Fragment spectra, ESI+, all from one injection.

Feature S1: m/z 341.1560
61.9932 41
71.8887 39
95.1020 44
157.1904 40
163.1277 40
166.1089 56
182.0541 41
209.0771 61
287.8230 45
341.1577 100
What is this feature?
Unassigned. RT 8.9 min. CE 40.

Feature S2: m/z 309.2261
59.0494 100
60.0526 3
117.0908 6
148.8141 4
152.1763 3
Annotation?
Likely formula C15H32O6 ([M+H]+, ion C15H33O6+). Likely class: Organooxygen compounds. RT 9.0 min. CE 40.
Ranked candidates for C15H32O6 [M+H]+: PPG (5), CC(O)COC(C)COC(C)COC(C)COC(C)CO: 20% | not listed: 80%

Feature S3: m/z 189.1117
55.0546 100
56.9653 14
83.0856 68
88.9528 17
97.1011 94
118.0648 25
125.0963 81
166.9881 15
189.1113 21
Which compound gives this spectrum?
Likely formula C9H16O4 ([M+H]+, ion C9H17O4+). RT 9.2 min. CE 40.
Ranked candidates for C9H16O4 [M+H]+: Azelaic acid, O=C(O)CCCCCCCC(=O)O: 14% | not listed: 86%

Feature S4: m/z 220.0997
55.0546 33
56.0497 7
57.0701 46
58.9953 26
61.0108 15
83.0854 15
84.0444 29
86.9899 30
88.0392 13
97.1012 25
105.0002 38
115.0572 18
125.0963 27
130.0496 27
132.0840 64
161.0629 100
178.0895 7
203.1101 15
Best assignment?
Composition C9H18NO3S+; not identified further. Likely class: Carboxylic acids and derivatives. RT 9.4 min. CE 40.

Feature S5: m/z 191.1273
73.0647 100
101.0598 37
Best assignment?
Likely formula C9H18O4 ([M+H]+, ion C9H19O4+). RT 9.4 min. CE 40.
Ranked candidates for C9H18O4 [M+H]+: 1-(1-methoxypropan-2-yloxy)propan-2-yl acetate, COCC(C)OCC(C)OC(C)=O: 43% | 2-(1-methoxypropan-2-yloxy)propyl acetate, COCC(C)OC(C)COC(C)=O: 6% | 2-(2-methoxypropoxy)propyl acetate, COC(C)COC(C)COC(C)=O: 4% | not listed: 47%

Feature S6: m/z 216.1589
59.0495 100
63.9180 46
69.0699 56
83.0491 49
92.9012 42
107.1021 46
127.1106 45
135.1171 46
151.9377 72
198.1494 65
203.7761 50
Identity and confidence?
Composition C11H22NO3+; not identified further. RT 9.5 min. CE 40.

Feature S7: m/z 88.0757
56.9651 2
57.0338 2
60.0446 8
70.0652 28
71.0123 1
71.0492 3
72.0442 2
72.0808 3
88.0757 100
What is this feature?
Likely formula C4H9NO ([M+H]+, ion C4H10NO+). RT 9.6 min. CE 40.
Ranked candidates for C4H9NO [M+H]+: N-ethylacetamide, CCNC(C)=O: 43% | 3-methylazetidin-2-ol, CC1CNC1O: 6% | 1-methylazetidin-2-ol, CN1CCC1O: 6% | 2-methylazetidin-2-ol, CC1(O)CCN1: 4% | not listed: 41%

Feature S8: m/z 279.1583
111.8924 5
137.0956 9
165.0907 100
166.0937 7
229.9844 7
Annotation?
Likely formula C16H22O4 ([M+H]+, ion C16H23O4+). RT 9.7 min. CE 40.
Ranked candidates for C16H22O4 [M+H]+: alpha-Cehc, Cc1c(C)c2c(c(C)c1O)CCC(C)(CCC(=O)O)O2: 11% | Cc1c(C)c2c(c(C)c1O)CC(CC(=O)O)C(C)(C)O2: 11% | CCC1(C(=O)OC)CCc2c(C)c(O)c(C)c(C)c2O1: 4% | alpha-tocopheronolactone, Cc1c(C)c(O)c(CCC2(C)CCC(=O)O2)c(C)c1O: 4% | CCOC(=O)C1(C)CCc2c(C)c(O)c(C)c(C)c2O1: 3% | not listed: 67%

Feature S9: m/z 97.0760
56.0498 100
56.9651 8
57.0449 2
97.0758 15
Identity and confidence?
Composition C5H9N2+; not identified further. Likely class: Azoles. RT 9.7 min. CE 40.

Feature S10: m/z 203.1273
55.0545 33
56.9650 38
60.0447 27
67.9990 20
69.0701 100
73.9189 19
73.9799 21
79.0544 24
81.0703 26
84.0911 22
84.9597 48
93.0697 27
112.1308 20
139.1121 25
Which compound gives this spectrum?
Composition C10H19O4+; not identified further. RT 9.9 min. CE 40.

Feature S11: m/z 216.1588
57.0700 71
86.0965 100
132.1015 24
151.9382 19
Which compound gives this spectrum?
Likely formula C11H21NO3 ([M+H]+, ion C11H22NO3+). RT 9.9 min. CE 40.

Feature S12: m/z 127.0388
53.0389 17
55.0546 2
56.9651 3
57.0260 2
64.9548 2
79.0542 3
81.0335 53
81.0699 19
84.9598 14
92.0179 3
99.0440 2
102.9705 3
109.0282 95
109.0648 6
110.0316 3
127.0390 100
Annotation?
Composition C6H7O3+; not identified further. Likely class: Phenols. RT 10.0 min. CE 40.

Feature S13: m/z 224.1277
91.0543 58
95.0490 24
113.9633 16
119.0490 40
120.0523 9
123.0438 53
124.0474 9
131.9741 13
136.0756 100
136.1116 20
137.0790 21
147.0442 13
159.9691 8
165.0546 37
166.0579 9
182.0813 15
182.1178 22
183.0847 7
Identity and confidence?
Composition C12H18NO3+; not identified further. RT 10.0 min. CE 40.

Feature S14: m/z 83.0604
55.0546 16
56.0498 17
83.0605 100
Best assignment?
Likely formula C4H6N2 ([M+H]+, ion C4H7N2+). RT 10.1 min. CE 40.
Ranked candidates for C4H6N2 [M+H]+: Fomepizole, Cc1cn[nH]c1: 35% | 4-methylimidazole, Cc1cnc[nH]1: 5% | N-methylpyrazole, Cn1cccn1: 4% | 5-methyl-1H-pyrazole, Cc1ccn[nH]1: 3% | 1-Methylimidazole, Cn1ccnc1: 3% | not listed: 50%

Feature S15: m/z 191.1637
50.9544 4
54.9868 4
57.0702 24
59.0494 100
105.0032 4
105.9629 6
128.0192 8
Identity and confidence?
Likely formula C10H22O3 ([M+H]+, ion C10H23O3+). RT 10.2 min. CE 40.
Ranked candidates for C10H22O3 [M+H]+: 1-(1-butoxypropan-2-yloxy)propan-2-ol, CCCCOCC(C)OCC(C)O: 10% | 3-(3-butoxypropoxy)propan-1-ol, CCCCOCCCOCCCO (in silico): 10% | 2-(2-butoxypropoxy)propan-1-ol, CCCCOC(C)COC(C)CO: 3% | not listed: 77%

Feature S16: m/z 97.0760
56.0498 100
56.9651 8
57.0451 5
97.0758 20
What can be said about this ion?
Composition C5H9N2+; not identified further. RT 10.4 min. CE 40.

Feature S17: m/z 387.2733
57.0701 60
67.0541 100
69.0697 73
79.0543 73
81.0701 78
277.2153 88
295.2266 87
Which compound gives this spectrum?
Composition C21H39O6+; not identified further. RT 10.5 min. CE 40.

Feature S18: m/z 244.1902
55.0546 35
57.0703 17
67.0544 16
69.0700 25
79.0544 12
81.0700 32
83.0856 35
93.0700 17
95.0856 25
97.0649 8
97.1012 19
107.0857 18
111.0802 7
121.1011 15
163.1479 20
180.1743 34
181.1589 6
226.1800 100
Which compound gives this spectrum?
Likely formula C13H25NO3 ([M+H]+, ion C13H26NO3+). Likely class: Fatty Acyls. RT 10.6 min. CE 40.
Ranked candidates for C13H25NO3 [M+H]+: 13-amino-13-oxotridecanoic acid, NC(=O)CCCCCCCCCCCC(=O)O (in silico): 21% | not listed: 79%

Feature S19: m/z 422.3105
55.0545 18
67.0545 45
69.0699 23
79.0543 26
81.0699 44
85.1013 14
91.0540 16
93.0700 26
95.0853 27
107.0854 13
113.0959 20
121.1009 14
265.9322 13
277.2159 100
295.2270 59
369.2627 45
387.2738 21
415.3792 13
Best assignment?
Likely formula C21H40O7 ([M+NH4]+, ion C21H44NO7+). RT 10.6 min. CE 40.

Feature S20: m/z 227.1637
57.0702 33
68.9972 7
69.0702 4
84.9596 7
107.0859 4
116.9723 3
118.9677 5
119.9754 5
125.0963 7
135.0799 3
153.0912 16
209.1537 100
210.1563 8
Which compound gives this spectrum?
Composition C13H23O3+; not identified further. RT 10.6 min. CE 40.

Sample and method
Species: Canis lupus familiaris
MS platform: Thermo Q Exactive Orbitrap
Sample: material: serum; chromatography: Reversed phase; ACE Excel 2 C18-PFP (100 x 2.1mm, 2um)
Data set: Canine Diabetes - Preliminary Evaluation of Testing Methods
Accession: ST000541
